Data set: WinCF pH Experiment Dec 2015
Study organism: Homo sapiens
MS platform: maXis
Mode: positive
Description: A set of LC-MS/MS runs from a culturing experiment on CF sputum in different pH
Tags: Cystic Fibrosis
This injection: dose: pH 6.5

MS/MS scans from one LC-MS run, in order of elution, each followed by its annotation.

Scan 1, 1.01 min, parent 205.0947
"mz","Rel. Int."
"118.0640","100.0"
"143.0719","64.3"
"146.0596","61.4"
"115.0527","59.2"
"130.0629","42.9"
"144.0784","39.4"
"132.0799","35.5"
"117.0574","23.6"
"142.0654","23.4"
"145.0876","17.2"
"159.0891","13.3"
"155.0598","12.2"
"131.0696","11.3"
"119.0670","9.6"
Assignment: Likely formula C11H12N2O2 ([M+H]+, ion C11H13N2O2+). Estimated probability 0.96.
Peak assignments: 115.0527 C9H7+ (C2H6N2O2 lost); 117.0574 C8H7N+•; 118.0640 C8H8N+ (C3H5NO2 lost); 132.0799 C9H10N+ (C2H3NO2 lost); 142.0654 C10H8N+ (CH5NO2 lost); 143.0719 C10H9N+•; 145.0876 C10H11N+•; 146.0596 C9H8NO+ (C2H5NO lost); 155.0598 C10H7N2+ (CH6O2 lost)
Ranked candidates for C11H12N2O2 [M+H]+: Tryptophan, NC(Cc1c[nH]c2ccccc12)C(=O)O 0.30; other 0.70

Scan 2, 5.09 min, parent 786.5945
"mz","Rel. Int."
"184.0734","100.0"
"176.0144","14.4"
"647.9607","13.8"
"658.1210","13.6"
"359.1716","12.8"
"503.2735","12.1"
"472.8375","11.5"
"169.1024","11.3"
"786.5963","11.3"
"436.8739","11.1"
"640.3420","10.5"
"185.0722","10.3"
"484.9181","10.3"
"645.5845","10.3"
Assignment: Fragments are those of a phosphatidylcholine. Mass fits PC 36:2, C44H84NO8P, as [M+H]+.
Peak assignments: 503.2735 C25H44O8P+; 786.5963 C44H85NO8P+ (precursor)

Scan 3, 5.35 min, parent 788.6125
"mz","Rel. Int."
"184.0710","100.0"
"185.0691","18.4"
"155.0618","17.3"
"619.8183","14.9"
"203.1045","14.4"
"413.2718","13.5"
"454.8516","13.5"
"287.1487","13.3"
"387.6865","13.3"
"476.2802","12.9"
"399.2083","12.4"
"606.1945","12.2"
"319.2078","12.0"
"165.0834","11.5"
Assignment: Level 3: PC 36:1 | C44H86NO8P | [M+H]+.
Peak assignments: 203.1045 C13H15O2+

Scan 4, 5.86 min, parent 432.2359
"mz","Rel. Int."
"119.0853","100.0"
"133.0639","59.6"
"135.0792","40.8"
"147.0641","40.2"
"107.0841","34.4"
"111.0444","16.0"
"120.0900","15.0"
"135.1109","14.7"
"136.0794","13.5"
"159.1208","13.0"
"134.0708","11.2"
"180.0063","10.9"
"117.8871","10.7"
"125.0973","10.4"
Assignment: Composition C24H34NO6+; not identified further. Estimated probability 0.90.
Peak assignments: 107.0841 C8H11+; 111.0444 C6H7O2+; 119.0853 C9H11+; 133.0639 C9H9O+; 135.0792 C9H11O+; 147.0641 C6H11O4+

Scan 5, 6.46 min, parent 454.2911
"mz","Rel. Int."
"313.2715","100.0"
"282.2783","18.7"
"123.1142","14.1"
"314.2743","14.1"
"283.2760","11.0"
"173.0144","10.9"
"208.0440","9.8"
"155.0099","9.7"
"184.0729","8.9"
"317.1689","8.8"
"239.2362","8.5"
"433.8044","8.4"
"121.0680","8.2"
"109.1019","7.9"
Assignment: Composition C21H45NO7P+; not identified further. Estimated probability 0.97.
Peak assignments: 109.1019 C8H13+; 155.0099 C3H8O5P+; 239.2362 C16H31O+; 282.2783 C18H36NO+; 313.2715 C19H37O3+; 317.1689 C12H30O7P+

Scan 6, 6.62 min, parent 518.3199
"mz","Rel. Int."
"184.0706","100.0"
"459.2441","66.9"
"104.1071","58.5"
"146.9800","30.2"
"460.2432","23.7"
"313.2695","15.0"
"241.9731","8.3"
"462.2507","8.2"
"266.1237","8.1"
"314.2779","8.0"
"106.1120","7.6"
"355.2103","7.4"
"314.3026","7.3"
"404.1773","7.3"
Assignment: Composition C24H50NNaO7P+; not identified further. Estimated probability 1.00.
Peak assignments: 104.1071 C5H14NO+; 314.3026 C19H40NO2+; 404.1773 C16H32NNaO7P+; 459.2441 C21H41NaO7P+ (C3H9N lost); 460.2432 C20H40NNaO7P+ (C4H10 lost)

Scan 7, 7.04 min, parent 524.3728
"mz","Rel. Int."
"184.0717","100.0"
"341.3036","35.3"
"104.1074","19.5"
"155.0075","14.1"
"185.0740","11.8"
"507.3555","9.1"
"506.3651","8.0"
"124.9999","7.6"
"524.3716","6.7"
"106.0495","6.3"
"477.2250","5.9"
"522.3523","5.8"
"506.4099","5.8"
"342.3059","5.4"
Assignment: Composition C26H55NO7P+; not identified further. Estimated probability 1.00.
Peak assignments: 104.1074 C5H14NO+; 106.0495 C3H8NO3+; 124.9999 C2H6O4P+; 341.3036 C21H41O3+; 524.3716 C26H55NO7P+ (precursor)

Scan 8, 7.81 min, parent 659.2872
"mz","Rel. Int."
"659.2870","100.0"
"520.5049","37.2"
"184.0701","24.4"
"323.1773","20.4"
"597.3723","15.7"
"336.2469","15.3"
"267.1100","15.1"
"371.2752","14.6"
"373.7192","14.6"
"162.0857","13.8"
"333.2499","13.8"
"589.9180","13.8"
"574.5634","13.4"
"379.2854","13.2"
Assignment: Unassigned.

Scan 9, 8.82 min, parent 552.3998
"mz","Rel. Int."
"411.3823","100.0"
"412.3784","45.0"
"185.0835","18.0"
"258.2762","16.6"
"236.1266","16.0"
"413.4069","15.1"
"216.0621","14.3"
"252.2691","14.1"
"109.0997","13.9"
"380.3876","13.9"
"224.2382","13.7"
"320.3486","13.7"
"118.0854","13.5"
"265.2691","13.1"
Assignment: Lipid: LPE 23:0 (C28H58NO7P, [M+H]+).
Peak assignments: 109.0997 C8H13+; 118.0854 C5H12NO2+; 185.0835 C12H11NO+•; 216.0621 C5H15NO6P+; 236.1266 C13H18NO3+; 252.2691 C17H34N+; 380.3876 C25H50NO+; 411.3823 C26H51O3+; 412.3784 C25H50NO3+

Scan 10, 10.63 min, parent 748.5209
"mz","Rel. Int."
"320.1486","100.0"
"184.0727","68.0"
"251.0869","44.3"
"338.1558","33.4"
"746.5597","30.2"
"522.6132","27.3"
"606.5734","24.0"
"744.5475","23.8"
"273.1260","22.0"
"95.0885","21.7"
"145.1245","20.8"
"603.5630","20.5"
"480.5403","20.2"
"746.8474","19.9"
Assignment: Level 4: C43H75NO7P+.
